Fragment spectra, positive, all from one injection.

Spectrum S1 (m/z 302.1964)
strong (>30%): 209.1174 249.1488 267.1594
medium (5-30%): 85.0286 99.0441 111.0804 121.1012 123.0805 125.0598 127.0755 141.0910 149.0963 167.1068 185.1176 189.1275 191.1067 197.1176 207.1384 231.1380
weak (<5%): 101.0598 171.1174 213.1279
Ion formula C15H28NO5+; adduct and structure open. Confidence 1.00. Retention 3.0 min.
Annotated peaks: 85.0286 C4H5O2+; 99.0441 C5H7O2+; 101.0598 C5H9O2+; 111.0804 C7H11O+; 121.1012 C9H13+; 123.0805 C8H11O+; 125.0598 C7H9O2+; 127.0755 C7H11O2+; 141.0910 C8H13O2+; 149.0963 C10H13O+; 167.1068 C10H15O2+; 171.1174 C13H15+; 185.1176 C10H17O3+; 189.1275 C13H17O+; 191.1067 C12H15O2+; 197.1176 C11H17O3+; 207.1384 C13H19O2+ (loss of C2H9NO3); 209.1174 C12H17O3+ (loss of C3H11NO2); 213.1279 C15H17O+ (loss of H11NO4); 231.1380 C15H19O2+ (loss of H9NO3); 249.1488 C15H21O3+ (loss of 2 H2O + NH3); 267.1594 C15H23O4+ (loss of H2O + NH3)

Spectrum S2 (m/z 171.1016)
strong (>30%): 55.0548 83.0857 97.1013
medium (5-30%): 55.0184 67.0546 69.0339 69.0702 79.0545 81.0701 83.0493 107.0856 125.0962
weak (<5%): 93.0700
Ion formula C9H15O3+; adduct and structure open. Likely class: Lactones. Confidence 1.00. Retention 3.0 min.
Annotated peaks: 55.0184 C3H3O+; 55.0548 C4H7+; 67.0546 C5H7+; 69.0339 C4H5O+; 69.0702 C5H9+; 79.0545 C6H7+ (loss of C3H8O3); 81.0701 C6H9+ (loss of C3H6O3); 83.0493 C5H7O+ (loss of C4H8O2); 83.0857 C6H11+ (loss of C3H4O3); 93.0700 C7H9+ (loss of C2H6O3); 97.1013 C7H13+ (loss of C2H2O3); 107.0856 C8H11+ (loss of CH2O2 + H2O); 125.0962 C8H13O+ (loss of CH2O2)

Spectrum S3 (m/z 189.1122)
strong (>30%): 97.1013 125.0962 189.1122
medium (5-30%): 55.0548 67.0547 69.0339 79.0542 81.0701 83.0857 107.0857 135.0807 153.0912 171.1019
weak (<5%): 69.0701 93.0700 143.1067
Azelaic acid, C9H16O4, [M+H]+, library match (level 2). SMILES O=C(O)CCCCCCCC(=O)O. Belongs to Lipids and lipid-like molecules / Fatty Acyls. Retention 3.0 min.
Annotated peaks: 55.0548 C4H7+; 67.0547 C5H7+; 69.0339 C4H5O+; 69.0701 C5H9+; 79.0542 C6H7+; 81.0701 C6H9+; 83.0857 C6H11+; 93.0700 C7H9+ (loss of C2H8O4); 97.1013 C7H13+ (loss of C2H4O4); 107.0857 C8H11+ (loss of CH6O4); 125.0962 C8H13O+ (loss of CH2O2 + H2O); 135.0807 C9H11O+ (loss of 3 H2O); 143.1067 C8H15O2+ (loss of CH2O2); 153.0912 C9H13O2+ (loss of 2 H2O); 171.1019 C9H15O3+ (loss of H2O); 189.1122 precursor

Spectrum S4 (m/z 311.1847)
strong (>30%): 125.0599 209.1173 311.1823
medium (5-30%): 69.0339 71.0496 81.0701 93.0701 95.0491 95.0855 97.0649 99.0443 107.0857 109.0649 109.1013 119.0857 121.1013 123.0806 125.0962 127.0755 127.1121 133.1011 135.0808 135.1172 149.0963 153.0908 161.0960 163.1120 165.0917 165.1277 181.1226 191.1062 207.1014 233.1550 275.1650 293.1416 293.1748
No confident match or formula. Retention 3.0 min.

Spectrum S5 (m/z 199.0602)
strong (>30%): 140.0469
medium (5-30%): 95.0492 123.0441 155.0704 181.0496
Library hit: Syringic acid; C9H10O5; [M+H]+; COc1cc(C(=O)O)cc(OC)c1O. Belongs to Benzene and substituted derivatives. Retention 3.0 min.
Annotated peaks: 95.0492 C6H7O+; 123.0441 C7H7O2+ (loss of C2H4O3); 140.0469 C7H8O3+•; 155.0704 C8H11O3+ (loss of CO2); 181.0496 C9H9O4+ (loss of H2O)

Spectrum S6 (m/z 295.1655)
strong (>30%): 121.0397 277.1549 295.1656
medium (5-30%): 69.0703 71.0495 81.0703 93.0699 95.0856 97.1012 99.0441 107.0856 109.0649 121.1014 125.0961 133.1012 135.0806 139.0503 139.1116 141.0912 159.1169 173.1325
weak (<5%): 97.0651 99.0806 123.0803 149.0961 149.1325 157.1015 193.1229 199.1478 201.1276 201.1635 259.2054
C15H23N2O4+; most likely C15H22N2O4 as [M+H]+. No structure assigned. Confidence 0.87. Retention 3.0 min.
Annotated peaks: 69.0703 C5H9+; 71.0495 C4H7O+; 81.0703 C6H9+; 93.0699 C7H9+; 95.0856 C7H11+; 97.0651 C6H9O+; 97.1012 C7H13+; 99.0441 C5H7O2+; 99.0806 C6H11O+; 107.0856 C8H11+; 109.0649 C7H9O+; 121.0397 C6H5N2O+; 121.1014 C9H13+; 123.0803 C8H11O+; 125.0961 C8H13O+; 133.1012 C10H13+; 135.0806 C9H11O+; 139.0503 C6H7N2O2+; 139.1116 C9H15O+; 141.0912 C8H13O2+; 149.0961 C10H13O+; 149.1325 C11H17+; 157.1015 C12H13+; 159.1169 C12H15+; 173.1325 C13H17+; 193.1229 C12H17O2+; 201.1276 C14H17O+ (loss of CH6N2O3); 277.1549 C15H21N2O3+ (loss of H2O); 295.1656 precursor

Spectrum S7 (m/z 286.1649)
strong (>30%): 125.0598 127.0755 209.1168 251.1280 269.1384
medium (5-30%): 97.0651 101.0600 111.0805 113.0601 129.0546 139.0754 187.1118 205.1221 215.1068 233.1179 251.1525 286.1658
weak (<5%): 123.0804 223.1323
C14H24NO5+; most likely C14H20O5 as [M+NH4]+. No structure assigned. Confidence 0.99. Retention 3.0 min.
Chance of each structure for C14H20O5 [M+NH4]+: CC1(C2CCC(C3(C)CCC(=O)O3)O2)CCC(=O)O1 47%; something else 53%
Annotated peaks: 97.0651 C6H9O+; 101.0600 C5H9O2+; 111.0805 C7H11O+; 113.0601 C6H9O2+; 123.0804 C8H11O+; 125.0598 C7H9O2+; 127.0755 C7H11O2+; 129.0546 C6H9O3+; 139.0754 C8H11O2+; 187.1118 C13H15O+ (loss of CH9NO4); 205.1221 C13H17O2+ (loss of CH7NO3); 209.1168 C12H17O3+ (loss of C2H7NO2); 215.1068 C14H15O2+ (loss of H9NO3); 223.1323 C13H19O3+ (loss of CH5NO2); 233.1179 C14H17O3+ (loss of 2 H2O + NH3); 251.1280 C14H19O4+ (loss of H2O + NH3); 269.1384 C14H21O5+ (loss of NH3); 286.1658 precursor

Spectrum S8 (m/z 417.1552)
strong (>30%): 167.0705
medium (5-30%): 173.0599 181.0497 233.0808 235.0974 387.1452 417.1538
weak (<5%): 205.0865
Ion formula C22H25O8+; adduct and structure open. Confidence 0.99. Retention 3.1 min.
Chance of each structure for C22H26O9 [M+H-H2O]+: Ciwujiatone, COc1cc(C(=O)C2COC(c3cc(OC)c(O)c(OC)c3)C2CO)cc(OC)c1O 34%; something else 66%
Annotated peaks: 167.0705 C9H11O3+; 173.0599 C11H9O2+; 181.0497 C9H9O4+; 205.0865 C12H13O3+; 233.0808 C13H13O4+; 235.0974 C13H15O4+; 387.1452 C21H23O7+ (loss of CH2O); 417.1538 precursor

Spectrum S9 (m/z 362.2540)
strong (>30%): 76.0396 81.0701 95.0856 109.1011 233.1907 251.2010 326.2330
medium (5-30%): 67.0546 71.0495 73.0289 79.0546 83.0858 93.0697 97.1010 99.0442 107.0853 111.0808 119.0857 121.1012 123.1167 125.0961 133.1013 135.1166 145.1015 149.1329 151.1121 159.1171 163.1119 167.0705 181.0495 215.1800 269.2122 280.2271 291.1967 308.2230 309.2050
C18H36NO6+; most likely C18H35NO6 as [M+H]+. No structure assigned. Likely class: Carboxylic acids and derivatives. Confidence 0.97. Retention 3.1 min.
Chance of each structure for C18H35NO6 [M+H]+: O=C(O)CNC(=O)CCCCCCCC(O)C(O)CCCCCCO (in silico) 16%; something else 84%
Annotated peaks: 67.0546 C5H7+; 71.0495 C4H7O+; 73.0289 C3H5O2+; 76.0396 C2H6NO2+; 79.0546 C6H7+; 81.0701 C6H9+; 83.0858 C6H11+; 93.0697 C7H9+; 95.0856 C7H11+; 97.1010 C7H13+; 99.0442 C5H7O2+; 107.0853 C8H11+; 109.1011 C8H13+; 111.0808 C7H11O+; 119.0857 C9H11+; 121.1012 C9H13+; 123.1167 C9H15+; 125.0961 C8H13O+; 133.1013 C10H13+; 135.1166 C10H15+; 145.1015 C11H13+; 149.1329 C11H17+; 151.1121 C10H15O+; 159.1171 C12H15+; 163.1119 C11H15O+; 167.0705 C9H11O3+; 181.0495 C9H9O4+; 215.1800 C16H23+; 233.1907 C16H25O+; 251.2010 C16H27O2+; 269.2122 C16H29O3+ (loss of C2H7NO3); 280.2271 C17H30NO2+ (loss of CH6O4); 291.1967 C18H27O3+ (loss of H9NO3); 308.2230 C18H30NO3+ (loss of 3 H2O); 326.2330 C18H32NO4+ (loss of 2 H2O)

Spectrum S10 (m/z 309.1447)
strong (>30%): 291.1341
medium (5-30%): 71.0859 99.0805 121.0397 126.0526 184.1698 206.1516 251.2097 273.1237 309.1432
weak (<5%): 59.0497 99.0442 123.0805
C15H21N2O5+; most likely C15H20N2O5 as [M+H]+. No structure assigned. Confidence 0.90. Retention 3.1 min.
Annotated peaks: 59.0497 C3H7O+; 71.0859 C5H11+; 99.0442 C5H7O2+; 99.0805 C6H11O+; 121.0397 C6H5N2O+; 123.0805 C8H11O+; 273.1237 C15H17N2O3+ (loss of 2 H2O); 291.1341 C15H19N2O4+ (loss of H2O); 309.1432 precursor

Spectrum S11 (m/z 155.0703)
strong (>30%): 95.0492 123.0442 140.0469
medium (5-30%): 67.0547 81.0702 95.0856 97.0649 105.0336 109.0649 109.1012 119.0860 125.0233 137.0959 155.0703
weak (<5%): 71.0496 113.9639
C8H11O3+; most likely C8H10O3 as [M+H]+. No structure assigned. Confidence 0.95. Retention 3.1 min.
Chance of each structure for C8H10O3 [M+H]+: Syringol, COc1cccc(OC)c1O 49%; 2,5-Dimethoxyphenol, COc1ccc(OC)c(O)c1 5%; something else 46%
Annotated peaks: 67.0547 C5H7+ (loss of C3H4O3); 71.0496 C4H7O+ (loss of C4H4O2); 81.0702 C6H9+ (loss of C2H2O3); 95.0492 C6H7O+ (loss of C2H4O2); 97.0649 C6H9O+ (loss of C2H2O2); 105.0336 C7H5O+ (loss of CH6O2); 109.0649 C7H9O+ (loss of CH2O2); 123.0442 C7H7O2+ (loss of CH4O); 125.0233 C6H5O3+ (loss of C2H6); 140.0469 C7H8O3+•; 155.0703 precursor

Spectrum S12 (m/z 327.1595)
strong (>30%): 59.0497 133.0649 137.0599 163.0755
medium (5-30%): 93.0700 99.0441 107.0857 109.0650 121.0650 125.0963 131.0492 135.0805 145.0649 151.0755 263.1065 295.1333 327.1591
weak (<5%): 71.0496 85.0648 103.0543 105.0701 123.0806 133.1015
Ion formula C20H23O4+; adduct and structure open. Confidence 1.00. Retention 3.1 min.
Chance of each structure for C20H26O6 [M+H-2H2O]+: Secoisolariciresinol, COc1cc(CC(CO)C(CO)Cc2ccc(O)c(OC)c2)ccc1O 30%; something else 70%
Annotated peaks: 59.0497 C3H7O+; 71.0496 C4H7O+; 85.0648 C5H9O+; 93.0700 C7H9+; 99.0441 C5H7O2+; 103.0543 C8H7+; 105.0701 C8H9+; 107.0857 C8H11+; 109.0650 C7H9O+; 121.0650 C8H9O+; 123.0806 C8H11O+; 125.0963 C8H13O+; 131.0492 C9H7O+; 133.0649 C9H9O+; 133.1015 C10H13+; 135.0805 C9H11O+; 137.0599 C8H9O2+; 145.0649 C10H9O+; 151.0755 C9H11O2+; 163.0755 C10H11O2+; 263.1065 C18H15O2+ (loss of C2H8O2); 295.1333 C19H19O3+ (loss of CH4O); 327.1591 precursor

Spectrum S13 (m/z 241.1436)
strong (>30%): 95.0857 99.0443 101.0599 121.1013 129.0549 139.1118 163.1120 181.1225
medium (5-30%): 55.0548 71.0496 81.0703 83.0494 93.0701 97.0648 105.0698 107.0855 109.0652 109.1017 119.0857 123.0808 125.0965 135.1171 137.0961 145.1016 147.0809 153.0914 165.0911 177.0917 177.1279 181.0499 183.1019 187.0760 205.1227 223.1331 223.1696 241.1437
Ion formula C13H21O4+; adduct and structure open. Confidence 0.99. Retention 3.1 min.
Annotated peaks: 55.0548 C4H7+; 71.0496 C4H7O+; 81.0703 C6H9+; 83.0494 C5H7O+; 93.0701 C7H9+; 95.0857 C7H11+; 97.0648 C6H9O+; 99.0443 C5H7O2+; 101.0599 C5H9O2+; 105.0698 C8H9+; 107.0855 C8H11+; 109.0652 C7H9O+; 109.1017 C8H13+; 119.0857 C9H11+; 121.1013 C9H13+; 123.0808 C8H11O+; 125.0965 C8H13O+; 129.0549 C6H9O3+; 135.1171 C10H15+; 137.0961 C9H13O+; 139.1118 C9H15O+; 145.1016 C11H13+ (loss of C2H8O4); 147.0809 C10H11O+ (loss of C3H10O3); 153.0914 C9H13O2+ (loss of C4H8O2); 163.1120 C11H15O+ (loss of C2H6O3); 165.0911 C10H13O2+ (loss of C3H8O2); 177.0917 C11H13O2+ (loss of C2H8O2); 177.1279 C12H17O+ (loss of CH2O2 + H2O); 181.1225 C11H17O2+ (loss of C2H4O2); 183.1019 C10H15O3+ (loss of C3H6O); 205.1227 C13H17O2+ (loss of 2 H2O); 223.1331 C13H19O3+ (loss of H2O); 241.1437 precursor

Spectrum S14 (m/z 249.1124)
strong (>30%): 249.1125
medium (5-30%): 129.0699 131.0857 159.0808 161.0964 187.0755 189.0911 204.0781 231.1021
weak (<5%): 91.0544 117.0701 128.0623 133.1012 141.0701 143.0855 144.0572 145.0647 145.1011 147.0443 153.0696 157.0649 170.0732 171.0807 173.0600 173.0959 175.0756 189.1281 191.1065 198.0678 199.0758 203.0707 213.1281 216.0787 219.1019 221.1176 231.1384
Ion formula C14H17O4+; adduct and structure open. Confidence 1.00. Retention 3.1 min.
Annotated peaks: 91.0544 C7H7+; 117.0701 C9H9+; 128.0623 C10H8+•; 129.0699 C10H9+; 131.0857 C10H11+; 133.1012 C10H13+; 141.0701 C11H9+; 143.0855 C11H11+; 145.0647 C10H9O+; 145.1011 C11H13+; 147.0443 C9H7O2+; 153.0696 C12H9+ (loss of C2H8O4); 157.0649 C11H9O+ (loss of C3H8O3); 159.0808 C11H11O+ (loss of C3H6O3); 161.0964 C11H13O+ (loss of C3H4O3); 170.0732 C12H10O+•; 171.0807 C12H11O+ (loss of C2H6O3); 173.0600 C11H9O2+ (loss of C3H8O2); 173.0959 C12H13O+ (loss of C2H4O3); 175.0756 C11H11O2+ (loss of C3H6O2); 187.0755 C12H11O2+ (loss of C2H6O2); 189.0911 C12H13O2+ (loss of C2H4O2); 191.1065 C12H15O2+ (loss of C2H2O2); 199.0758 C13H11O2+ (loss of CH6O2); 203.0707 C12H11O3+ (loss of C2H6O); 204.0781 C12H12O3+•; 216.0787 C13H12O3+•; 219.1019 C13H15O3+ (loss of CH2O); 221.1176 C13H17O3+ (loss of CO); 231.1021 C14H15O3+ (loss of H2O); 249.1125 precursor

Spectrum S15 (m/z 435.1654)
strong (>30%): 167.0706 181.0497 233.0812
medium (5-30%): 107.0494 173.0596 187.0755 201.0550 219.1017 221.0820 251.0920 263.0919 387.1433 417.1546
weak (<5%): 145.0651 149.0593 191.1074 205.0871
C22H27O9+; most likely C22H26O9 as [M+H]+. No structure assigned. Likely class: Furanoid lignans. Confidence 0.97. Retention 3.1 min.
Chance of each structure for C22H26O9 [M+H]+: Ciwujiatone, COc1cc(C(=O)C2COC(c3cc(OC)c(O)c(OC)c3)C2CO)cc(OC)c1O 45%; something else 55%
Annotated peaks: 107.0494 C7H7O+; 145.0651 C10H9O+; 149.0593 C9H9O2+; 167.0706 C9H11O3+; 173.0596 C11H9O2+; 181.0497 C9H9O4+; 187.0755 C12H11O2+; 191.1074 C12H15O2+; 201.0550 C12H9O3+; 205.0871 C12H13O3+; 219.1017 C13H15O3+; 221.0820 C12H13O4+; 233.0812 C13H13O4+; 251.0920 C13H15O5+; 263.0919 C14H15O5+; 387.1433 C21H23O7+ (loss of CH4O2); 417.1546 C22H25O8+ (loss of H2O)

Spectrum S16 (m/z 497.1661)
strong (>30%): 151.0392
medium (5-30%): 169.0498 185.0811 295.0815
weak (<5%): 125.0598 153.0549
Ion formula C23H29O12+; adduct and structure open. Likely class: Tannins. Confidence 1.00. Retention 3.1 min.
Annotated peaks: 125.0598 C7H9O2+; 151.0392 C8H7O3+; 153.0549 C8H9O3+; 169.0498 C8H9O4+; 185.0811 C9H13O4+; 295.0815 C14H15O7+

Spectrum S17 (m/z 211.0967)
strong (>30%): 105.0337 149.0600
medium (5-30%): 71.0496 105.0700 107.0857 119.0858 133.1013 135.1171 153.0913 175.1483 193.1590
Ion formula C11H15O4+; adduct and structure open. Confidence 1.00. Retention 3.2 min.
Annotated peaks: 71.0496 C4H7O+; 105.0337 C7H5O+; 105.0700 C8H9+; 107.0857 C8H11+; 119.0858 C9H11+ (loss of C2H4O4); 133.1013 C10H13+ (loss of CH2O4); 149.0600 C9H9O2+ (loss of C2H6O2); 153.0913 C9H13O2+ (loss of C2H2O2)

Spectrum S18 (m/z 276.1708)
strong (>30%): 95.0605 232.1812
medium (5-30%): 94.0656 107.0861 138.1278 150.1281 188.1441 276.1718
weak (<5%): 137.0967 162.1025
Ion formula probably C15H22N3O2+. Confidence 0.89. Retention 3.2 min.
Annotated peaks: 94.0656 C6H8N+; 95.0605 C5H7N2+; 107.0861 C8H11+; 137.0967 C9H13O+; 138.1278 C9H16N+; 150.1281 C10H16N+; 162.1025 C9H12N3+; 188.1441 C13H18N+ (loss of C2H4N2O2); 232.1812 C14H22N3+ (loss of CO2); 276.1718 precursor

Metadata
Source: Homo sapiens
Acquired on: Q Exactive
Run details: material: skin swab
Title: Pharm vs Control Skin study
Tags: Skin, Metabolomics, Drugs
